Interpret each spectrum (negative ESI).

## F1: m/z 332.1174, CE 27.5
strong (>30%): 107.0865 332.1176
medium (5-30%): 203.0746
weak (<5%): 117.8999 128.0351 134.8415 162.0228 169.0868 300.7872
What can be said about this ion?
Formula C14H23NO6S ([M-H]-), rings plus double bonds: 4. No structure assigned.
Assigned peaks: 332.1176 precursor; 203.0746 C9H15O3S-; 107.0865 C8H11-

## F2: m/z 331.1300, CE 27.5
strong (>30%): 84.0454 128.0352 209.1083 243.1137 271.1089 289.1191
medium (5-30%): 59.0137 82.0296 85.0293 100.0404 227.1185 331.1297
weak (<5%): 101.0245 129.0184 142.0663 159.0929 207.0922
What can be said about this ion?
The ion is C17H19N2O5-. Estimated probability 1.00.
Assigned peaks: 331.1297 precursor; 289.1191 C15H17N2O4-; 271.1089 C15H15N2O3-; 243.1137 C14H15N2O2-; 227.1185 C14H15N2O-; 209.1083 C14H13N2-; 142.0663 C10H8N-; 128.0352 C5H6NO3-; 100.0404 C4H6NO2-; 85.0293 C4H5O2-; 84.0454 C4H6NO-; 82.0296 C4H4NO-; 59.0137 C2H3O2-

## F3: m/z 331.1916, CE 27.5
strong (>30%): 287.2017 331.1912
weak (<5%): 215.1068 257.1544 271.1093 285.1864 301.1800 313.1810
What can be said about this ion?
The ion is C20H27O4-. Estimated probability 1.00.
Assigned peaks: 331.1912 precursor; 287.2017 C19H27O2-

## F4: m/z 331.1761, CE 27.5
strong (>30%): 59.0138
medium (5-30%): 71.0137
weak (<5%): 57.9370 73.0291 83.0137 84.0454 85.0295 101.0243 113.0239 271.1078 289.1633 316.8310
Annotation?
Likely formula C16H28O7 ([M-H]-, ion C16H27O7-). Estimated probability 0.97.
Assigned peaks: 101.0243 C4H5O3-; 71.0137 C3H3O2-; 59.0138 C2H3O2-

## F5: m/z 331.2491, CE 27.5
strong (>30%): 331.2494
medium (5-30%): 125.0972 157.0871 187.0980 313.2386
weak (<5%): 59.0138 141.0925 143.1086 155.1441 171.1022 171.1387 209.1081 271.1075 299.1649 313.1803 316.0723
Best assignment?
Likely formula C18H36O5 ([M-H]-, ion C18H35O5-). Class: Fatty Acyls. Estimated probability 0.94.
Assigned peaks: 331.2494 precursor; 313.2386 C18H33O4-; 187.0980 C9H15O4-; 171.1387 C10H19O2-; 171.1022 C9H15O3-; 157.0871 C8H13O3-; 155.1441 C10H19O-; 143.1086 C8H15O2-; 141.0925 C8H13O2-; 125.0972 C8H13O-; 59.0138 C2H3O2-

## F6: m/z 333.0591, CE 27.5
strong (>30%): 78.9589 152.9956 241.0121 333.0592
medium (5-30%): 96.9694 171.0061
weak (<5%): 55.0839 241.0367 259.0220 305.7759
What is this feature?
Likely formula C9H19O11P ([M-H]-, ion C9H18O11P-). Class: Glycerophospholipids. Estimated probability 1.00.
Assigned peaks: 333.0592 precursor; 259.0220 C6H12O9P-; 241.0121 C6H10O8P-; 171.0061 C3H8O6P-; 152.9956 C3H6O5P-; 96.9694 H2O4P-; 78.9589 O3P-
Candidates for C9H19O11P [M-H]-, with the chance of each: 0.49 Glycerylphosphoinositol, O=P(O)(OCC(O)CO)OC1C(O)C(O)C(O)C(O)C1O; 0.07 O=P(O)(OCC(O)CO)OC1OC(CO)C(O)C(O)C1O; 0.03 O=P(O)(OC(CO)CO)OC1C(O)C(O)C(O)C(O)C1O (in silico); 0.41 none of these

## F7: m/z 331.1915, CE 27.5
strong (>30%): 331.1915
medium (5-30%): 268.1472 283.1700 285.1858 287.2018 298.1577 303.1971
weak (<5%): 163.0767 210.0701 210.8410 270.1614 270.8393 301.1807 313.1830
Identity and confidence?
The ion is C20H27O4-. Class: Prenol lipids. Estimated probability 1.00.
Assigned peaks: 331.1915 precursor; 303.1971 C19H27O3-; 301.1807 C19H25O3-; 298.1577 C19H22O3-•; 287.2018 C19H27O2-; 285.1858 C19H25O2-; 283.1700 C19H23O2-; 268.1472 C18H20O2-•; 163.0767 C10H11O2-

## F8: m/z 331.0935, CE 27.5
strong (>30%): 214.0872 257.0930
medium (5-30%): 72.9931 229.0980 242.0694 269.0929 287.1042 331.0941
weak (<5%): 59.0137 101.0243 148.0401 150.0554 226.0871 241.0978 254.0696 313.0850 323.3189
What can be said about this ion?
Likely formula C16H16N2O6 ([M-H]-, ion C16H15N2O6-). Estimated probability 0.99.
Assigned peaks: 331.0941 precursor; 287.1042 C15H15N2O4-; 269.0929 C15H13N2O3-; 257.0930 C14H13N2O3-; 242.0694 C13H10N2O3-•; 229.0980 C13H13N2O2-; 214.0872 C13H12NO2-; 72.9931 C2HO3-

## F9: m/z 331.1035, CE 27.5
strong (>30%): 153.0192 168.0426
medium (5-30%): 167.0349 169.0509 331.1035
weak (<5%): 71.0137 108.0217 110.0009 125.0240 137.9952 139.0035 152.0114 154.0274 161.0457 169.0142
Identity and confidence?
The ion is C14H19O9-. Class: Organooxygen compounds. Estimated probability 1.00.
Assigned peaks: 331.1035 precursor; 169.0509 C8H9O4-; 168.0426 C8H8O4-•; 167.0349 C8H7O4-; 153.0192 C7H5O4-

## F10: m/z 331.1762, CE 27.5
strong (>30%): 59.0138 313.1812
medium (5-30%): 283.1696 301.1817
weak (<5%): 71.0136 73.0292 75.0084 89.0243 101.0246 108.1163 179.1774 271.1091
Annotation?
Likely formula C16H28O7 ([M-H]-, ion C16H27O7-). Estimated probability 0.95.
Assigned peaks: 59.0138 C2H3O2-

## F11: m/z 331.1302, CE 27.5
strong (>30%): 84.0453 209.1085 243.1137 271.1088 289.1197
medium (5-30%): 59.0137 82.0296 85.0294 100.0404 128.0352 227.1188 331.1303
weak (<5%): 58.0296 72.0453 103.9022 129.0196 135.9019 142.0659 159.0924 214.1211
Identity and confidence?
The ion is C17H19N2O5-. Estimated probability 1.00.
Assigned peaks: 331.1303 precursor; 289.1197 C15H17N2O4-; 271.1088 C15H15N2O3-; 243.1137 C14H15N2O2-; 227.1188 C14H15N2O-; 209.1085 C14H13N2-; 142.0659 C10H8N-; 128.0352 C5H6NO3-; 100.0404 C4H6NO2-; 85.0294 C4H5O2-; 84.0453 C4H6NO-; 82.0296 C4H4NO-; 59.0137 C2H3O2-

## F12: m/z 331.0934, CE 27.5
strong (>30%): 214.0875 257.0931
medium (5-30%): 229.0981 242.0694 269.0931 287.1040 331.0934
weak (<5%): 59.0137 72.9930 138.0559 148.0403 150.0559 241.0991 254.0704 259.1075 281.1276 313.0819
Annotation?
Likely formula C16H16N2O6 ([M-H]-, ion C16H15N2O6-). Estimated probability 0.99.
Assigned peaks: 331.0934 precursor; 287.1040 C15H15N2O4-; 269.0931 C15H13N2O3-; 257.0931 C14H13N2O3-; 242.0694 C13H10N2O3-•; 229.0981 C13H13N2O2-; 214.0875 C13H12NO2-; 72.9930 C2HO3-

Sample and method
Organism listed for the study: Selaginella moellendorffii
MS platform: Q Exactive
Project: Reference metabolome of Selaginella moellendorffii, several tissues, redundant spectra removed
